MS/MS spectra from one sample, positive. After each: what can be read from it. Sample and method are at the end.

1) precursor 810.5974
(810.591,1.00) <C46H85NO8P+ precursor>
(184.073,0.27) <C5H15NO4P+>
(124.996,0.17)
(104.105,0.10)
(98.979,0.04)
(627.538,0.04) <C41H71O4+>
(795.665,0.02)
(628.550,0.02)
(185.087,0.01)
(341.302,0.01) <C21H41O3+>
(125.995,0.01)
(768.543,0.01)
(808.427,0.01)
(807.522,0.01)
(769.656,0.01)
(796.553,0.01)
(808.095,0.01)
(805.609,0.01)
(724.814,0.01)
(626.510,0.01)
(619.501,0.01)
(806.995,0.01)
Result: Level 3: PC 38:4 | C46H84NO8P | [M+H]+. RT 1377 s.

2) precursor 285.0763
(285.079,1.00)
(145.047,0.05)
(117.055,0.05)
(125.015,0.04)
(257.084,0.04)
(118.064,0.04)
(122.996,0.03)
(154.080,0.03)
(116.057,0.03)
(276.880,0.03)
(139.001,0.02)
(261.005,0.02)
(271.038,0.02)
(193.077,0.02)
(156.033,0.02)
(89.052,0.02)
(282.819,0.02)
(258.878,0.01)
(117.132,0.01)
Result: No confident match or formula. RT 908 s.

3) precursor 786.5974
(786.596,1.00) <C44H85NO8P+ precursor>
(184.075,0.08) <C12H10NO+>
(124.995,0.07)
(98.979,0.03)
(104.109,0.02)
(185.081,0.02)
(782.873,0.01)
(781.794,0.01)
Result: phosphatidylcholine; PC 36:2; C44H84NO8P; [M+H]+. RT 985 s.

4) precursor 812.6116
(812.611,1.00) <C46H87NO8P+ precursor>
(758.567,0.42) <C42H81NO8P+ (loss of C4H6)>
(184.075,0.27) <C12H10NO+>
(124.997,0.25)
(758.800,0.05)
(98.985,0.04) <H4O4P+>
(796.652,0.04)
(185.091,0.03)
(104.106,0.03) <C5H14NO+>
(296.208,0.03)
(607.384,0.03)
(479.501,0.03)
(602.398,0.03)
(439.001,0.03)
(644.472,0.03)
(314.224,0.03)
(119.080,0.03)
(754.563,0.03)
(131.113,0.03)
(799.619,0.03)
(526.356,0.03)
(748.255,0.03)
Result: phosphatidylcholine; PC 38:3; C46H86NO8P; [M+H]+. RT 1482 s.

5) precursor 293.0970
(132.064,1.00) <C5H10NO3+>
(114.053,0.41) <C5H8NO2+>
(160.059,0.39) <C6H10NO4+>
(293.098,0.20) <C10H17N2O8+ precursor>
(102.051,0.12)
(101.043,0.05)
(161.062,0.04)
(86.056,0.03)
(115.060,0.03)
(133.062,0.03)
Result: Putatively EDTA (C10H16N2O8, [M+H]+): N(CCN(CC(=O)O)CC(=O)O)(CC(=O)O)CC(=O)O. RT 89 s.

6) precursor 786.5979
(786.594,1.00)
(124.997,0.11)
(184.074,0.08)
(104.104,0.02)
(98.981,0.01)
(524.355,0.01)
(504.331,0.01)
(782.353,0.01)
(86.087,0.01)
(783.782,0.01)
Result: [M+H]+ of PC 36:2, C44H84NO8P (rule-based lipid annotation). RT 952 s.

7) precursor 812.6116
(812.612,1.00) <C46H87NO8P+ precursor>
(125.002,0.15)
(184.072,0.12) <C5H15NO4P+>
(572.324,0.09)
(665.567,0.03)
(740.141,0.03)
(507.378,0.03) <C27H56O6P+>
(758.543,0.03)
(702.087,0.03)
(629.538,0.03)
(809.023,0.03)
(628.511,0.03)
(104.108,0.03) <C5H14NO+>
(317.195,0.03)
(571.455,0.02)
(808.189,0.02)
(752.580,0.02)
(797.585,0.02)
(117.079,0.02)
(547.332,0.02)
(627.599,0.02)
(175.137,0.02)
Result: Fragments are those of a phosphatidylcholine. Mass fits PC 38:3, C46H86NO8P, as [M+H]+. RT 1518 s.

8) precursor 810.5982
(810.593,1.00) <C46H85NO8P+ precursor>
(124.997,0.71)
(184.070,0.63)
(104.114,0.13)
(795.653,0.11)
(712.748,0.08)
(627.539,0.08)
(755.846,0.08)
(547.272,0.07)
(699.874,0.07)
(620.371,0.07)
(533.331,0.07)
(341.335,0.06)
(753.453,0.06)
(497.196,0.06)
(796.526,0.06)
(98.983,0.06) <H4O4P+>
(541.353,0.06)
(694.203,0.06)
(501.268,0.05)
(796.651,0.05)
(492.125,0.05)
Result: Lipid: PC 38:4 (C46H84NO8P, [M+H]+). RT 1414 s.

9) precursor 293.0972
(132.064,1.00) <C5H10NO3+>
(160.061,0.51) <C6H10NO4+>
(114.054,0.42) <C5H8NO2+>
(293.096,0.24) <C10H17N2O8+ precursor>
(102.052,0.18)
(101.045,0.06)
(133.066,0.06)
(161.066,0.03)
(115.055,0.03)
Result: [M+H]+ of EDTA (C10H16N2O8); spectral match. O=C(O)CN(CCN(CC(=O)O)CC(=O)O)CC(=O)O. (Organic acids and derivatives / Carboxylic acids and derivatives). RT 121 s.

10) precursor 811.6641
(811.667,1.00) <C47H92N2O6P+ precursor>
(184.071,0.37) <C5H15NO4P+>
(124.997,0.35) <C4HN2O3+>
(502.329,0.25) <C26H49NO6P+>
(504.330,0.20)
(627.548,0.10)
(104.108,0.09) <C5H14NO+>
(619.278,0.08)
(628.570,0.07)
(788.614,0.07)
(415.239,0.06)
(109.097,0.06)
(786.202,0.06)
(506.353,0.06)
(265.285,0.05)
(341.301,0.05) <C21H41O3+>
(523.983,0.05)
(670.837,0.05)
(185.077,0.05)
(752.557,0.05)
(737.402,0.05)
(353.218,0.05)
Result: Fragments are those of a sphingomyelin. Mass fits SM 42:3;O2, C47H91N2O6P, as [M+H]+. RT 1058 s.

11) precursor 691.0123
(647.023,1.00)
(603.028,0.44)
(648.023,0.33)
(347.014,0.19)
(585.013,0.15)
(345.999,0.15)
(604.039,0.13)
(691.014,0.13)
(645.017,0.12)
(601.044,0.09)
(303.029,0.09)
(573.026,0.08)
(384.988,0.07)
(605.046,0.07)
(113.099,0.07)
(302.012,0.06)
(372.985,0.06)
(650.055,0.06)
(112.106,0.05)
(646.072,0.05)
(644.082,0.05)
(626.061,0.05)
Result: Unassigned. RT 93 s.

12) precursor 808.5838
(808.580,1.00) <C46H83NO8P+ precursor>
(184.075,0.40)
(124.998,0.29) <C2H6O4P+>
(104.105,0.08)
(98.980,0.05)
(185.078,0.02)
(522.348,0.01)
(669.048,0.01)
(91.047,0.01)
(806.021,0.01)
(627.527,0.01)
(526.334,0.01)
Result: Level 3: PC 38:5 | C46H82NO8P | [M+H]+. RT 1383 s.

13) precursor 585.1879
(293.096,1.00) <C10H17N2O8+>
(132.063,0.18)
(294.101,0.14)
(114.051,0.07)
(133.063,0.03)
(295.099,0.02)
(160.066,0.02)
Result: The ion is C20H33N4O16+. Confidence 0.98. RT 128 s.

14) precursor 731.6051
(731.605,1.00) <C41H84N2O6P+ precursor>
(184.074,0.12)
(124.998,0.10)
(728.500,0.02)
(104.108,0.02) <C5H14NO+>
(713.588,0.02) <C41H82N2O5P+ (loss of H2O)>
(185.076,0.02)
(685.209,0.01)
(729.532,0.01)
(698.836,0.01)
(102.087,0.01)
(549.549,0.01)
(590.550,0.01) <C38H72NO3+>
(711.623,0.01)
(729.750,0.01)
(714.611,0.01)
(87.096,0.01)
(636.244,0.01)
(715.475,0.01)
(727.766,0.01)
(383.315,0.01)
(264.296,0.01)
Result: Level 3: SM 36:1;O2 | C41H83N2O6P | [M+H]+. RT 1455 s.

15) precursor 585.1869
(293.095,1.00)
(294.098,0.13)
(132.065,0.12) <C5H10NO3+>
(102.047,0.03)
(114.051,0.02)
(295.104,0.02)
Result: The ion is C20H33N4O16+. Class: Carboxylic acids and derivatives. Confidence 0.98. RT 98 s.

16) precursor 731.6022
(731.605,1.00) <C41H84N2O6P+ precursor>
(124.996,0.14)
(184.071,0.09) <C5H15NO4P+>
(728.491,0.04)
(729.553,0.04)
(104.105,0.04)
(713.589,0.03) <C41H82N2O5P+ (loss of H2O)>
(715.475,0.02)
(369.272,0.02)
(714.576,0.02) <C41H81NO6P+ (loss of NH3)>
(105.113,0.02)
(505.334,0.01) <C25H50N2O6P+>
(605.398,0.01)
(530.531,0.01) <C36H68NO+>
(372.243,0.01)
(646.408,0.01)
(309.299,0.01)
(552.215,0.01)
(661.736,0.01)
(716.525,0.01)
(712.520,0.01)
(728.011,0.01)
Result: [M+H]+ of SM 36:1;O2, C41H83N2O6P (rule-based lipid annotation). RT 1491 s.

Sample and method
Organism or sample type: Homo sapiens
MS platform: micrOTOF-Q II
Extract: acetonitrile-methanol (1:1)
Material: blood
Clinical group: COVID-19 (SARS-CoV-2), hospitalized
Method: reverse phase C18, ESI positive, micrOTOF-Q II
Study: Randomized clinical trial for the treatment of moderate to severe cases of the disease caused by the new coronavirus-2019 with chloroquine and placebo versus chloroquine and colchicine
Accession: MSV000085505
